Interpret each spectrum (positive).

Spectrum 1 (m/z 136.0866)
136.0864=100 precursor, 109.0758=24 C6H9N2+ (HCN lost), 95.0601=22 C5H7N2+ (C2H3N lost), 96.0680=19, 127.0388=13, 68.0494=9 C4H6N+ (C3H4N2 lost), 109.0281=7, 96.0552=5 C4H6N3+ (C3H4 lost), 134.0712=4, 54.0340=4 C3H4N+ (C4H6N2 lost), 119.0601=4 C7H7N2+ (NH3 lost), 93.0446=4 C5H5N2+ (C2H5N lost), 110.0710=4 C5H8N3+ (C2H2 lost), 81.0446=2 C4H5N2+ (C3H5N lost), 81.0697=2 C6H9+ (CHN3 lost), 91.0539=2, 108.0443=1, 94.0524=1
Assignment: Ion formula C7H10N3+; adduct and structure open. Confidence 1.00. Eluted at 10.5 min.

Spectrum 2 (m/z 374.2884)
314.2680=100 C18H36NO3+ (C2H4O2 lost), 250.2522=82 C17H32N+, 268.2628=56 C17H34NO+, 296.2574=47 C18H34NO2+ (C2H6O3 lost), 74.0235=35 C2H4NO2+, 69.0698=22 C5H9+, 95.0853=16 C7H11+, 214.1069=15, 81.0696=14 C6H9+, 121.1010=12, 315.2714=11, 109.1009=9 C8H13+, 135.1165=8 C10H15+, 83.0853=7 C6H11+, 200.0915=7 C9H14NO4+, 107.0850=7 C8H11+, 251.2558=6, 67.0542=6 C5H7+
Assignment: C20H40NO5+; most likely C20H39NO5 as [M+H]+. No structure assigned. Class: Carboxylic acids and derivatives. Confidence 0.96. Eluted at 10.2 min.
Chance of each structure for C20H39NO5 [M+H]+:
0.12 CCCCCCCCCCCCCC(CC(O)C(N)C(=O)O)OC(C)=O (in silico)
0.88 none of these

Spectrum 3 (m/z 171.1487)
171.1487=100 precursor, 89.0707=75 C3H9N2O+ (C6H10 lost), 72.0443=43 C3H6NO+ (C6H13N lost), 100.1118=17 C6H14N+ (C3H5NO lost), 83.0853=12 C6H11+ (C3H8N2O lost), 55.0544=3 C4H7+
Assignment: C9H19N2O+; most likely C9H18N2O as [M+H]+. No structure assigned. Confidence 0.92. Eluted at 10.2 min.

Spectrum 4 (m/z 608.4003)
194.1170=100 C11H16NO2+, 453.3055=71 C23H41N4O5+, 481.3002=60 C24H41N4O6+, 277.2151=50 C18H29O2+, 114.0546=49 C5H8NO2+, 157.0966=41 C7H13N2O2+, 608.3992=34 precursor, 589.4805=25, 313.2729=21 C19H37O3+, 58.0652=20 C3H8N+, 100.1118=20 C6H14N+, 151.1113=16 C10H15O+, 465.1302=16, 271.1644=16 C13H23N2O4+, 175.1072=15 C7H15N2O3+, 81.0696=15 C6H9+, 95.0852=14 C7H11+, 368.2544=14
Assignment: C31H54N5O7+; most likely C31H53N5O7 as [M+H]+. No structure assigned. Class: Peptidomimetics. Confidence 1.00. Eluted at 10.3 min.
Chance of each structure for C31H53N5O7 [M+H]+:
0.10 CCC(C)C1NC(=O)C2CCCN2C(=O)C(C(C)CC)OC(=O)CCNC(=O)C(C)N(C)C(=O)C(C(C)CC)N(C)C1=O
0.06 CCC(C)C1N=C(O)C2CCCN2C(=O)C(CC(C)C)OC(=O)CCN=C(O)C(C)N(C)C(=O)C(C(C)CC)N(C)C1=O
0.84 none of these

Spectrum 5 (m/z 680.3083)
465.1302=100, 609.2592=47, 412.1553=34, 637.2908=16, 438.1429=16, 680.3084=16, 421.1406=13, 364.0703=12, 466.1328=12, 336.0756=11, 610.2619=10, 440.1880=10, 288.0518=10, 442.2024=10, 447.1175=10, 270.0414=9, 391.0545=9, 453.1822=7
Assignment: No confident match or formula. Eluted at 10.5 min.

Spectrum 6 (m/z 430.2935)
214.1066=100 C10H16NO4+, 412.2830=79 C26H38NO3+ (H2O lost), 170.1169=29 C9H16NO2+ from *c1c(O)c(C(C)CC)n(C)c1O, 182.1170=24 C10H16NO2+, 394.2726=17 C26H36NO2+ (2 H2O lost), 413.2863=14, 358.2364=12 C22H32NO3+ from *C1C=CC2CC(C)CC(C)C2C1C(=O)c1c(O)c(C(C)CC)n(C)c1O, 430.2934=11 precursor, 340.2256=11 C22H30NO2+ (C4H10O2 lost), 161.1320=10 C12H17+, 196.0961=7 C10H14NO3+ from *C(=O)c1c(O)c(C(C)CC)n(C)c1O, 163.1475=7 C12H19+, 316.2257=6 C20H30NO2+, 196.1327=6 C11H18NO2+, 215.1102=6, 388.2831=6 C24H38NO3+ (C2H2O lost), 213.1631=6 C16H21+, 225.1632=5 C17H21+
Assignment: Level 2: C26H39NO4 | [M+H]+ | CCC(C)c1c(O)c(C(=O)C2C3C(C)CC(C)CC3C=CC2C2(C)OC2C)c(O)n1C. Eluted at 10.3 min.

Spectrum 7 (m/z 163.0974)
163.0973=100 precursor, 122.0709=95 C6H8N3+ (C2H3N lost), 82.0523=64, 81.0445=61 C4H5N2+ (C4H6N2 lost), 123.0789=53 C6H9N3+•, 54.0340=49 C3H4N+, 140.0814=28, 136.0865=27 C7H10N3+ (HCN lost), 121.0637=10 C6H7N3+•, 95.0601=9 C5H7N2+ (C3H4N2 lost), 120.0552=4 C6H6N3+ (C2H5N lost), 80.0366=3, 98.0713=3, 121.0753=3, 123.0435=3, 97.0759=3, 123.0550=2, 68.0495=2
Assignment: Ion formula C8H11N4+; adduct and structure open. Confidence 1.00. Eluted at 10.2 min.

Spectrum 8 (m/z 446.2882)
214.1068=100 C10H16NO4+, 161.1319=38 C12H17+, 428.2774=31 C26H38NO4+ (H2O lost), 410.2679=26 C26H36NO3+ (2 H2O lost), 170.1171=17 C9H16NO2+, 356.2231=12, 186.1118=11 C9H16NO3+, 105.0696=11 C8H9+, 119.0854=11 C9H11+, 215.1101=10, 215.1791=10 C16H23+, 261.1837=10 C17H25O2+, 446.2838=9 precursor, 168.1021=9 C9H14NO2+, 182.1172=8 C10H16NO2+, 196.0966=8 C10H14NO3+, 392.2570=8, 95.0854=7 C7H11+
Assignment: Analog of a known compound (CCC(C)c1c(O)c(C(=O)C2C3C(C)CC(C)CC3C=CC2C2(C)OC2C)c(O)n1C); mass difference +15.9949, +O. That gives C26H39NO5 ([M+H]+). Likely change: an extra oxygen (hydroxylated or oxidized form). The formula is firmer than the structure. Eluted at 10.4 min.

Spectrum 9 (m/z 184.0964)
184.0963=100 precursor, 139.0751=43 C8H11O2+ (CH3NO lost), 125.0594=32 C7H9O2+ (C2H5NO lost), 167.0699=25 C9H11O3+ (NH3 lost), 81.0697=25 C6H9+, 121.1008=20, 141.9829=13, 166.0856=12 C9H12NO2+ (H2O lost), 167.1059=12, 101.0344=8, 123.1164=7, 97.0646=7 C6H9O+ (C3H5NO2 lost), 121.0645=7 C8H9O+ (CH5NO2 lost), 93.0695=6 C7H9+ (C2H5NO3 lost), 157.0856=6 C8H13O3+ (HCN lost), 67.0542=6 C5H7+, 142.0492=6 C6H8NO3+ (C3H6 lost), 142.0862=5 C7H12NO2+ (C2H2O lost)
Assignment: Ion formula C9H14NO3+; adduct and structure open. Confidence 1.00. Eluted at 10.5 min.
Chance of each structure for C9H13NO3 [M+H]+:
0.17 3-Aipta, CC(=O)C1=C(O)C(C(C)C)NC1=O
0.83 none of these

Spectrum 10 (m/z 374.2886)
314.2678=100 C18H36NO3+ (C2H4O2 lost), 250.2521=98 C17H32N+, 268.2628=72 C17H34NO+, 296.2576=51 C18H34NO2+ (C2H6O3 lost), 69.0698=50 C5H9+, 74.0234=48 C2H4NO2+, 95.0853=23 C7H11+, 81.0698=16 C6H9+, 83.0853=16 C6H11+, 57.0700=14 C4H9+, 249.1633=13, 315.2709=12, 121.1008=12, 67.0541=11 C5H7+, 135.1163=11 C10H15+, 200.0910=11 C9H14NO4+, 157.1006=11 C12H13+, 214.1063=11
Assignment: C20H40NO5+; most likely C20H39NO5 as [M+H]+. No structure assigned. Class: Carboxylic acids and derivatives. Confidence 0.95. Eluted at 10.4 min.
Chance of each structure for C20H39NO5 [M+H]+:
0.12 CCCCCCCCCCCCCC(CC(O)C(N)C(=O)O)OC(C)=O (in silico)
0.88 none of these

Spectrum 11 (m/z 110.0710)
110.0710=100 precursor, 69.0447=16 C3H5N2+ (C2H3N lost), 70.0650=11 C4H8N+ (CN2 lost), 68.0494=8 C4H6N+ (CH2N2 lost), 83.0601=5 C4H7N2+ (HCN lost), 94.0649=2, 93.0445=2 C5H5N2+ (NH3 lost), 82.0650=1, 84.0806=1, 56.0498=1 C3H6N+ (C2H2N2 lost), 81.0446=1 C4H5N2+ (CH3N lost), 87.0038=1, 88.0040=1, 96.0681=1, 67.0542=1
Assignment: Ion formula C5H8N3+; adduct and structure open. Confidence 1.00. Eluted at 10.2 min.

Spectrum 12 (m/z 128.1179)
111.0914=100 C6H11N2+ (NH3 lost), 70.0650=28 C4H8N+ (C2H6N2 lost), 128.1178=19 precursor, 85.0758=13 C4H9N2+ (C2H5N lost), 59.0605=9 C2H7N2+ (C4H7N lost), 112.0948=4, 58.0653=4 C3H8N+ (C3H6N2 lost), 84.0805=4, 86.0599=4, 71.0603=3, 100.0867=3, 60.0445=2, 83.0601=2, 69.9557=2
Assignment: Ion formula C6H14N3+; adduct and structure open. Confidence 1.00. Eluted at 10.2 min.
Chance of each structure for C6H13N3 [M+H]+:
0.10 2-(2-methyl-4,5-dihydroimidazol-1-yl)ethanamine, CC1=NCCN1CCN
0.90 none of these

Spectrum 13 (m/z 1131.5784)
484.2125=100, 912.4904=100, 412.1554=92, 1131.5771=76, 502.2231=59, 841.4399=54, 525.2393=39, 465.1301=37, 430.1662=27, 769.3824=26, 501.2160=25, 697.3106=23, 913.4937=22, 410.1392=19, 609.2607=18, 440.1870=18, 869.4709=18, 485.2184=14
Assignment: Unknown. Eluted at 10.3 min.

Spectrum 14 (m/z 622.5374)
526.4965=100 C36H64NO+ (C2H8O4 lost), 586.5164=62 C38H68NO3+ (2 H2O lost), 604.5277=37 C38H70NO4+ (H2O lost), 95.0853=30 C7H11+, 69.0698=29 C5H9+, 346.3085=25 C23H40NO+, 544.5062=25 C36H66NO2+ (C2H6O3 lost), 74.0962=25 C4H12N+, 81.0696=24 C6H9+, 83.0852=22 C6H11+, 109.1009=19 C8H13+, 514.4966=18 C35H64NO+, 496.4871=17 C35H62N+, 97.1009=17 C7H13+, 67.0541=17 C5H7+, 527.4991=17, 306.2779=16 C20H36NO+, 587.5186=15
Assignment: C38H72NO5+; most likely C38H71NO5 as [M+H]+. No structure assigned. Confidence 0.91. Eluted at 10.3 min.

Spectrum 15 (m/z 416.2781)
151.0749=100 C9H11O2+, 200.0911=82 C9H14NO4+, 398.2673=81 C25H36NO3+ (H2O lost), 191.1060=28 C12H15O2+, 156.1015=26 C8H14NO2+, 150.0670=26 C9H10O2+•, 168.1014=21 C9H14NO2+, 380.2565=15 C25H34NO2+ (2 H2O lost), 399.2708=14, 214.1068=13 C10H16NO4+, 344.2210=12 C21H30NO3+ (C4H8O lost), 326.2104=11 C21H28NO2+ (C4H10O2 lost), 152.0823=10 C9H12O2+•, 58.0652=9 C3H8N+, 416.2818=9 precursor, 161.1318=8 C12H17+, 119.0853=8 C9H11+, 182.1170=8 C10H16NO2+
Assignment: C25H38NO4+; most likely C25H37NO4 as [M+H]+. No structure assigned. Confidence 0.96. Eluted at 10.4 min.
Chance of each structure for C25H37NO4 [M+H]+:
0.36 CC1CC(C)C2C(C=CC(C3(C)OC3C)C2C(=O)C2=C(O)C(C(C)C)N(C)C2=O)C1
0.64 none of these

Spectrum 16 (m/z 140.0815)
98.0710=100 C4H8N3+ (C2H2O lost), 140.0814=83 precursor, 122.0709=55 C6H8N3+ (H2O lost), 99.0550=26 C4H7N2O+ (C2H3N lost), 58.0289=15 C2H4NO+ (C4H6N2 lost), 116.9715=11, 112.0867=7 C5H10N3+ (CO lost), 98.0959=7, 97.0757=6 C5H9N2+ (HNCO lost), 56.0497=6 C3H6N+ (C3H4N2O lost), 95.0602=5 C5H7N2+ (CH3NO lost), 70.0650=4 C4H8N+ (C2H2N2O lost), 111.0913=4, 71.0602=3, 99.0913=3, 58.0652=3, 82.0648=3, 57.0449=3
Assignment: Ion formula C6H10N3O+; adduct and structure open. Confidence 0.99. Eluted at 10.4 min.

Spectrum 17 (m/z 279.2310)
81.0697=100 C6H9+, 95.0852=78 C7H11+, 67.0542=75 C5H7+, 109.1009=53 C8H13+, 123.1164=34 C9H15+, 279.2306=19 precursor, 137.1322=14 C10H17+, 69.0697=9 C5H9+, 93.0696=8 C7H9+, 121.1008=8, 107.0852=8 C8H11+, 83.0852=6 C6H11+, 135.1164=6 C10H15+, 97.1010=5 C7H13+, 173.1318=5, 55.0544=4 C4H7+, 149.1322=4 C11H17+, 79.0539=4 C6H7+
Assignment: Ion formula C18H31O2+; adduct and structure open. Class: Fatty Acyls. Confidence 1.00. Eluted at 10.4 min.

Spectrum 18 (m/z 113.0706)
83.0601=100 C4H7N2+ (CH2O lost), 69.0334=14 C4H5O+ (CH4N2 lost), 54.0340=11 C3H4N+ (C2H5NO lost), 113.0706=8 precursor, 70.0650=7 C4H8N+ (HNCO lost), 96.0805=7, 95.0601=5 C5H7N2+ (H2O lost), 84.0634=4, 71.0602=3, 72.0806=3, 97.0758=2
Assignment: Ion formula C5H9N2O+; adduct and structure open. Confidence 1.00. Eluted at 10.5 min.

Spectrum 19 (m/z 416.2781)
200.0912=100 C9H14NO4+, 398.2676=94 C25H36NO3+ (H2O lost), 156.1015=30 C8H14NO2+, 168.1014=29 C9H14NO2+, 380.2571=20 C25H34NO2+ (2 H2O lost), 399.2711=17, 326.2106=16 C21H28NO2+ (C4H10O2 lost), 214.1068=15 C10H16NO4+, 344.2209=15 C21H30NO3+ (C4H8O lost), 161.1320=13 C12H17+, 416.2778=11 precursor, 182.1170=10 C10H16NO2+, 58.0653=9, 163.1476=9 C12H19+, 119.0854=8 C9H11+, 213.1632=7 C16H21+, 225.1633=6 C17H21+, 302.2103=6 C19H28NO2+
Assignment: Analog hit: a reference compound | CCC(C)c1c(O)c(C(=O)C2C3C(C)CC(C)CC3C=CC2C2(C)OC2C)c(O)n1C | [M+H]+ | delta -14.0157 | -CH2. Ion C25H38NO4+, neutral C25H37NO4. Reads as one CH2 fewer (demethylated form or lower homolog). Treat the relationship as a lead only. Eluted at 10.3 min.

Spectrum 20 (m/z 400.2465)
201.1633=100 C15H21+, 200.0910=85 C9H14NO4+, 170.1172=81 C9H16NO2+, 214.1067=69 C10H16NO4+, 382.2309=68, 145.1008=53 C11H13+, 156.1014=53 C8H14NO2+, 168.1013=49 C9H14NO2+, 340.2263=43 C22H30NO2+ (C2H4O2 lost), 382.2740=34, 187.1474=34 C14H19+, 201.0945=33, 196.0964=33 C10H14NO3+, 73.0283=32 C3H5O2+, 182.1172=30 C10H16NO2+, 159.1161=27 C12H15+, 107.0851=26 C8H11+, 213.1265=25 C15H17O+
Assignment: C24H34NO4+; most likely C24H33NO4 as [M+H]+. No structure assigned. Confidence 0.93. Eluted at 10.2 min.
Chance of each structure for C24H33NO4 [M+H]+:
0.17 CC=CC=CC1C=CC2CC(C)CCC2C1(C)C(=O)C1C(=O)NC(C(C)O)C1=O
0.07 CC=CC=CC1C=CC2CC(C)CCC2C1(C)C(=O)C1=C(O)C(CO)N(C)C1=O (in silico)
0.76 none of these

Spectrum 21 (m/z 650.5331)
292.2626=100 C19H34NO+, 95.0852=33 C7H11+, 81.0697=30 C6H9+, 615.4980=21 C39H67O5+ (H2O + NH3 lost), 277.2149=18 C18H29O2+, 67.0542=17 C5H7+, 337.2726=17 C21H37O3+, 339.2883=16 C21H39O3+, 83.0852=15 C6H11+, 69.0697=15 C5H9+, 352.2843=12 C21H38NO3+, 109.1013=12 C8H13+, 306.2767=11, 121.1010=11, 135.1161=10 C10H15+, 93.0700=10 C7H9+, 97.1010=9 C7H13+, 123.1163=9 C9H15+
Assignment: Ion formula C39H72NO6+; adduct and structure open. Class: Glycerolipids. Confidence 0.99. Eluted at 10.4 min.

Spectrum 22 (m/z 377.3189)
69.0698=100 C5H9+, 377.3188=39 precursor, 57.0700=28 C4H9+, 83.0853=24 C6H11+, 81.0696=17 C6H9+, 251.1787=15 C19H23+, 252.1859=11 C19H24+•, 157.1006=11 C12H13+, 253.1938=10 C19H25+, 125.1322=10 C9H17+, 156.1378=9, 183.1160=8 C14H15+, 293.2249=8 C22H29+ (C6H12 lost), 95.0852=7 C7H11+, 109.1007=7 C8H13+, 211.1471=6 C16H19+, 199.1476=5 C15H19+, 67.0540=5 C5H7+
Assignment: Ion formula C28H41+; adduct and structure open. Class: Steroids and steroid derivatives. Confidence 1.00. Eluted at 10.4 min.

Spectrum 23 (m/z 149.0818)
67.0290=100 C3H3N2+ (C4H6N2 lost), 149.0816=85 precursor, 122.0708=21 C6H8N3+ (HCN lost), 108.0680=21 C6H8N2+•, 107.0601=21 C6H7N2+ (CH2N2 lost), 140.0812=9, 108.0562=7 C5H6N3+ (C2H3N lost), 109.0758=6 C6H9N2+ (CN2 lost), 66.0338=5 C4H4N+ (C3H5N3 lost), 105.0696=5, 68.0494=5 C4H6N+ (C3H3N3 lost), 110.0835=4, 81.0445=4, 93.0698=2
Assignment: Ion formula C7H9N4+; adduct and structure open. Confidence 1.00. Eluted at 10.2 min.

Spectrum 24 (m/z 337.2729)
337.2721=100 precursor, 81.0697=72 C6H9+, 95.0852=68 C7H11+, 67.0542=54 C5H7+, 69.0698=49 C5H9+, 83.0853=42 C6H11+, 109.1008=36 C8H13+, 231.9540=36, 55.0544=32 C4H7+, 97.1010=25 C7H13+, 93.0696=21 C7H9+, 57.0337=21 C3H5O+, 107.0852=19 C8H11+, 123.1164=18 C9H15+, 121.1008=18, 57.0700=17 C4H9+, 133.1008=17 C10H13+, 71.0855=15 C5H11+
Assignment: Ion formula C21H37O3+; adduct and structure open. May be an in-source fragment. Confidence 1.00. Eluted at 10.3 min.

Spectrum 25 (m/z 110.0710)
110.0710=100 precursor, 69.0446=17 C3H5N2+ (C2H3N lost), 70.0650=10 C4H8N+ (CN2 lost), 68.0494=8 C4H6N+ (CH2N2 lost), 83.0601=5 C4H7N2+ (HCN lost), 93.0445=2 C5H5N2+ (NH3 lost), 94.0649=2, 56.0497=1 C3H6N+ (C2H2N2 lost), 84.0805=1, 82.0650=1, 81.0444=1 C4H5N2+ (CH3N lost), 96.0680=1, 67.0542=1
Assignment: Ion formula C5H8N3+; adduct and structure open. Confidence 1.00. Eluted at 10.4 min.

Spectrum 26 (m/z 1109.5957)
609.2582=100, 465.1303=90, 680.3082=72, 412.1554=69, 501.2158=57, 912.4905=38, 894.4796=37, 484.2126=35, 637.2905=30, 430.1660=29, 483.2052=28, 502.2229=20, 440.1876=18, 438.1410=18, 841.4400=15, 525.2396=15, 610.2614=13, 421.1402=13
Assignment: No annotation. Eluted at 10.5 min.

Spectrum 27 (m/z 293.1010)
257.0801=100 C15H13O4+ (2 H2O lost), 229.0851=29 C14H13O3+ (CH2O2 + H2O lost), 275.0906=26 C15H15O5+ (H2O lost), 201.0904=10 C13H13O2+ (C2H4O4 lost), 239.0701=10 C15H11O3+ (3 H2O lost), 258.0838=9, 137.0593=8, 211.0755=7 C14H11O2+ (CH6O4 lost), 213.0904=6 C14H13O2+ (CH4O4 lost), 81.0698=6, 59.0492=5, 109.0646=5, 231.1013=5 C14H15O3+ (CH2O3 lost), 67.0542=4, 225.0538=4 C14H9O3+ (CH8O3 lost), 101.0595=4, 95.0854=4, 69.0334=3 C4H5O+
Assignment: Level 3: C15H16O6 | [M+H]+ | Altenuene or isomer | COc1cc(O)c2c(c1)C1=CC(O)C(O)CC1(C)OC2=O. Class: Benzopyrans. Eluted at 10.4 min.

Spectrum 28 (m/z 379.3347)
69.0698=100 C5H9+, 83.0853=25 C6H11+, 379.3343=20 precursor, 57.0701=20 C4H9+, 159.1165=19 C12H15+, 145.1008=15 C11H13+, 81.0697=14 C6H9+, 253.1942=11 C19H25+, 125.1322=11 C9H17+, 132.0803=10, 95.0853=9 C7H11+, 109.1010=8 C8H13+, 91.0538=8 C7H7+, 133.1009=8 C10H13+, 147.1163=8 C11H15+, 107.0853=7 C8H11+, 199.1474=7 C15H19+, 121.1010=6
Assignment: Ion formula C28H43+; adduct and structure open. Class: Steroids and steroid derivatives. Confidence 1.00. Eluted at 10.3 min.
Chance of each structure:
0.26 Ergosterol, CC(C)C(C)C=CC(C)C1CCC2C3=CC=C4CC(O)CCC4(C)C3CCC21C as [M+H-H2O]+
0.08 CC(C)C(C)C=CC(C)C1CCC2C3C(O)C=C4CC(O)CCC4(C)C3CCC12C as [M+H-2H2O]+
0.04 CC1=C(C=CC2=CCCC3(C)C2CCC3C(C)C=CC(C)C(C)C)CC(O)CC1 as [M+H-H2O]+
0.03 ergosta-7,22-diene-3beta,6beta-diol, CC(C)C(C)C=CC(C)C1CCC2C3=CC(O)C4CC(O)CCC4(C)C3CCC21C as [M+H-2H2O]+
0.59 none of these

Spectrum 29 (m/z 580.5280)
502.4968=100 C34H64NO+ (C2H6O3 lost), 503.5003=18, 520.5071=17 C34H66NO2+ (C2H4O2 lost), 580.5264=16 precursor, 562.5169=11 C36H68NO3+ (H2O lost), 238.2525=9 C16H32N+, 95.0853=9 C7H11+, 264.2679=6 C18H34N+, 519.4952=6, 81.0697=5 C6H9+, 83.0853=4 C6H11+, 484.4862=4 C34H62N+ (C2H8O4 lost), 67.0541=4 C5H7+, 109.1009=4 C8H13+, 69.0699=4 C5H9+, 194.1174=3, 97.1008=3, 521.5128=3
Assignment: Tentative composition C36H70NO4+. Confidence 0.71. Eluted at 10.4 min.

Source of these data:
Source: Alternaria
Instrument: Q Exactive
Material: fungal culture extract
Time: 3 weeks
Method: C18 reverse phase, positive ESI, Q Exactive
Extract: ethyl acetate
Title: Chemical and Genetic Fungal Diversity
Keywords: LCMS, ALTERNARIA
Accession: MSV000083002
